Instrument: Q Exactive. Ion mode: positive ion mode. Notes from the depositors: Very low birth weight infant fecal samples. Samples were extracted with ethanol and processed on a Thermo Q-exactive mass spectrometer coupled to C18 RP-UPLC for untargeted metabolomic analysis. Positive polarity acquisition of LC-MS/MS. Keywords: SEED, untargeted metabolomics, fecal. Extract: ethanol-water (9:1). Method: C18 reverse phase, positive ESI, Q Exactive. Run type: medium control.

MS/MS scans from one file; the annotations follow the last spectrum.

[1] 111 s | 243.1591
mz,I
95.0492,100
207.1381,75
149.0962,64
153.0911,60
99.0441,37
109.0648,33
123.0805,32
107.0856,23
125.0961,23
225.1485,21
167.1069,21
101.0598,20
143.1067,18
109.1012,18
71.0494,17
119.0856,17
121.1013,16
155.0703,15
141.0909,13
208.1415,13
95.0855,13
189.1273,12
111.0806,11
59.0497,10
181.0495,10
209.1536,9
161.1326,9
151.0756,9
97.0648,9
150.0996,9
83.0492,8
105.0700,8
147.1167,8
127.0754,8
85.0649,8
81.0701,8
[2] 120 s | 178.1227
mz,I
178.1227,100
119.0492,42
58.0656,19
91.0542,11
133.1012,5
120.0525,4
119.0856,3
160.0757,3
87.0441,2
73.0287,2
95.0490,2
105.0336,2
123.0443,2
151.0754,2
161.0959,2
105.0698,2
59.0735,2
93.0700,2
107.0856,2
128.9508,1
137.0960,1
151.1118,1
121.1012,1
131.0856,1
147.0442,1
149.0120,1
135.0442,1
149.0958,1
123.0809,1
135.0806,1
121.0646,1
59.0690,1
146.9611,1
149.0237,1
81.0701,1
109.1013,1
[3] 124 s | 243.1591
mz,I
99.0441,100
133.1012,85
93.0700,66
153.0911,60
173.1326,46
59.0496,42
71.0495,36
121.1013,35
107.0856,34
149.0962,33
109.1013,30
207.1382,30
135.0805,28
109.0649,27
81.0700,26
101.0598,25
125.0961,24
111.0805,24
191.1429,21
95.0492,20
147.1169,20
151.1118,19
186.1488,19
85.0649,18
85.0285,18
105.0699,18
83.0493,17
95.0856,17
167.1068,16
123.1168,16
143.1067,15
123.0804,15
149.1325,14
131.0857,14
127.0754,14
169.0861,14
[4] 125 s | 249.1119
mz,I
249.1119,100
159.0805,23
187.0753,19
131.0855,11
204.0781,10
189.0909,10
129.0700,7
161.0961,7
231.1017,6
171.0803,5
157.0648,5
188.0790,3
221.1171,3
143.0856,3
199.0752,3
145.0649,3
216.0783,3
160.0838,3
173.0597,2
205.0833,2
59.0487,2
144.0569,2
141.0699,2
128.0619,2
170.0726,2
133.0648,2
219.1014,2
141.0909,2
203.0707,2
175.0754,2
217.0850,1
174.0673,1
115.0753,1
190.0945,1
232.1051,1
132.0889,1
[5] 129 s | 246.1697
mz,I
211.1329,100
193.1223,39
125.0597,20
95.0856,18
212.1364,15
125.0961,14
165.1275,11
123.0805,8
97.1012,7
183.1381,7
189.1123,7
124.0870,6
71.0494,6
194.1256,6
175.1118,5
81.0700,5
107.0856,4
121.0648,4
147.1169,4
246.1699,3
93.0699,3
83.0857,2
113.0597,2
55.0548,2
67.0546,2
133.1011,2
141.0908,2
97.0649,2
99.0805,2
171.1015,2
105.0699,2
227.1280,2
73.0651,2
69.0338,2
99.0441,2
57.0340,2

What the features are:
1 (243.1591): Ion C13H23O4+, likely [M+H]+ of C13H22O4; structure open.
Assigned peaks: m/z 225.1485 C13H21O3+ (H2O lost) | m/z 207.1381 C13H19O2+ (2 H2O lost) | m/z 189.1273 C13H17O+ (3 H2O lost) | m/z 167.1069 C10H15O2+ (C3H8O2 lost) | m/z 161.1326 C12H17+ (CH6O4 lost) | m/z 155.0703 C8H11O3+ (C5H12O lost) | m/z 153.0911 C9H13O2+ (C4H10O2 lost) | m/z 149.0962 C10H13O+ (C3H10O3 lost) | m/z 147.1167 C11H15+ (C2H8O4 lost) | m/z 143.1067 C8H15O2+ (C5H8O2 lost) | m/z 141.0909 C8H13O2+ (C5H10O2 lost) | m/z 127.0754 C7H11O2+ (C6H12O2 lost) | m/z 125.0961 C8H13O+ (C5H10O3 lost) | m/z 123.0805 C8H11O+ (C5H12O3 lost) | m/z 121.1013 C9H13+ (C4H10O4 lost) | m/z 119.0856 C9H11+ (C4H12O4 lost) | m/z 111.0806 C7H11O+ (C6H12O3 lost) | m/z 109.1012 C8H13+ (C5H10O4 lost) | m/z 109.0648 C7H9O+ (C6H14O3 lost) | m/z 107.0856 C8H11+ (C5H12O4 lost) | m/z 105.0700 C8H9+ (C5H14O4 lost) | m/z 101.0598 C5H9O2+ (C8H14O2 lost) | m/z 99.0441 C5H7O2+ (C8H16O2 lost) | m/z 97.0648 C6H9O+ (C7H14O3 lost) | m/z 95.0855 C7H11+ (C6H12O4 lost) | m/z 95.0492 C6H7O+ (C7H16O3 lost) | m/z 85.0649 C5H9O+ (C8H14O3 lost) | m/z 83.0492 C5H7O+ (C8H16O3 lost) | m/z 81.0701 C6H9+ (C7H14O4 lost) | m/z 71.0494 C4H7O+ (C9H16O3 lost) | m/z 59.0497 C3H7O+ (C10H16O3 lost)
2 (178.1227): Ion formula C11H16NO+; adduct and structure open.
Assigned peaks: m/z 178.1227 C11H16NO+ (precursor) | m/z 161.0959 C11H13O+ (NH3 lost) | m/z 133.1012 C10H13+ (CH3NO lost) | m/z 119.0856 C9H11+ (C2H5NO lost) | m/z 119.0492 C8H7O+ (C3H9N lost) | m/z 105.0698 C8H9+ (C3H7NO lost) | m/z 105.0336 C7H5O+ (C4H11N lost) | m/z 95.0490 C6H7O+ (C5H9N lost) | m/z 91.0542 C7H7+ (C4H9NO lost) | m/z 58.0656 C3H8N+ (C8H8O lost)
Structure candidates for C11H16NO [M]+, most likely first: (2-formylphenyl)methyl-trimethylazanium, C[N+](C)(C)Cc1ccccc1C=O: 16% | trimethyl(phenacyl)azanium, C[N+](C)(C)CC(=O)c1ccccc1: 9% | (3-formylphenyl)methyl-trimethylazanium, C[N+](C)(C)Cc1cccc(C=O)c1: 6% | other: 69%
3 (243.1591): Ion formula C13H23O4+; adduct and structure open.
Assigned peaks: m/z 207.1382 C13H19O2+ (2 H2O lost) | m/z 169.0861 C9H13O3+ (C4H10O lost) | m/z 167.1068 C10H15O2+ (C3H8O2 lost) | m/z 153.0911 C9H13O2+ (C4H10O2 lost) | m/z 151.1118 C10H15O+ (C3H8O3 lost) | m/z 149.1325 C11H17+ (C2H6O4 lost) | m/z 149.0962 C10H13O+ (C3H10O3 lost) | m/z 147.1169 C11H15+ (C2H8O4 lost) | m/z 143.1067 C8H15O2+ (C5H8O2 lost) | m/z 133.1012 C10H13+ (C3H10O4 lost) | m/z 131.0857 C10H11+ (C3H12O4 lost) | m/z 127.0754 C7H11O2+ (C6H12O2 lost) | m/z 125.0961 C8H13O+ (C5H10O3 lost) | m/z 123.1168 C9H15+ (C4H8O4 lost) | m/z 123.0804 C8H11O+ (C5H12O3 lost) | m/z 121.1013 C9H13+ (C4H10O4 lost) | m/z 111.0805 C7H11O+ (C6H12O3 lost) | m/z 109.1013 C8H13+ (C5H10O4 lost) | m/z 109.0649 C7H9O+ (C6H14O3 lost) | m/z 107.0856 C8H11+ (C5H12O4 lost) | m/z 105.0699 C8H9+ (C5H14O4 lost) | m/z 101.0598 C5H9O2+ (C8H14O2 lost) | m/z 99.0441 C5H7O2+ (C8H16O2 lost) | m/z 95.0856 C7H11+ (C6H12O4 lost) | m/z 95.0492 C6H7O+ (C7H16O3 lost) | m/z 93.0700 C7H9+ (C6H14O4 lost) | m/z 85.0649 C5H9O+ (C8H14O3 lost) | m/z 85.0285 C4H5O2+ (C9H18O2 lost) | m/z 83.0493 C5H7O+ (C8H16O3 lost) | m/z 81.0700 C6H9+ (C7H14O4 lost) | m/z 71.0495 C4H7O+ (C9H16O3 lost) | m/z 59.0496 C3H7O+ (C10H16O3 lost)
4 (249.1119): Ion formula C14H17O4+; adduct and structure open. Possibly formed in the source.
Assigned peaks: m/z 249.1119 C14H17O4+ (precursor) | m/z 231.1017 C14H15O3+ (H2O lost) | m/z 221.1171 C13H17O3+ (CO lost) | m/z 219.1014 C13H15O3+ (CH2O lost) | m/z 217.0850 C13H13O3+ (CH4O lost) | m/z 216.0783 C13H12O3+• | m/z 204.0781 C12H12O3+• | m/z 203.0707 C12H11O3+ (C2H6O lost) | m/z 199.0752 C13H11O2+ (CH6O2 lost) | m/z 189.0909 C12H13O2+ (C2H4O2 lost) | m/z 187.0753 C12H11O2+ (C2H6O2 lost) | m/z 175.0754 C11H11O2+ (C3H6O2 lost) | m/z 173.0597 C11H9O2+ (C3H8O2 lost) | m/z 171.0803 C12H11O+ (C2H6O3 lost) | m/z 161.0961 C11H13O+ (C3H4O3 lost) | m/z 159.0805 C11H11O+ (C3H6O3 lost) | m/z 157.0648 C11H9O+ (C3H8O3 lost) | m/z 145.0649 C10H9O+ (C4H8O3 lost) | m/z 144.0569 C10H8O+• | m/z 143.0856 C11H11+ (C3H6O4 lost) | m/z 141.0909 C8H13O2+ (C6H4O2 lost) | m/z 141.0699 C11H9+ (C3H8O4 lost) | m/z 133.0648 C9H9O+ (C5H8O3 lost) | m/z 131.0855 C10H11+ (C4H6O4 lost) | m/z 129.0700 C10H9+ (C4H8O4 lost) | m/z 115.0753 C6H11O2+ (C8H6O2 lost) | m/z 59.0487 C3H7O+ (C11H10O3 lost)
5 (246.1697): Ion C12H24NO4+, likely [M+NH4]+ of C12H20O4; structure open.
Assigned peaks: m/z 246.1699 C12H24NO4+ (precursor) | m/z 211.1329 C12H19O3+ (H2O + NH3 lost) | m/z 193.1223 C12H17O2+ (2 H2O + NH3 lost) | m/z 189.1123 C9H17O4+ (C3H7N lost) | m/z 183.1381 C11H19O2+ (CH5NO2 lost) | m/z 175.1118 C12H15O+ (H9NO3 lost) | m/z 165.1275 C11H17O+ (CH7NO3 lost) | m/z 125.0961 C8H13O+ (C4H11NO3 lost) | m/z 125.0597 C7H9O2+ (C5H15NO2 lost) | m/z 123.0805 C8H11O+ (C4H13NO3 lost) | m/z 107.0856 C8H11+ (C4H13NO4 lost) | m/z 97.1012 C7H13+ (C5H11NO4 lost) | m/z 95.0856 C7H11+ (C5H13NO4 lost) | m/z 81.0700 C6H9+ (C6H15NO4 lost) | m/z 71.0494 C4H7O+ (C8H17NO3 lost)
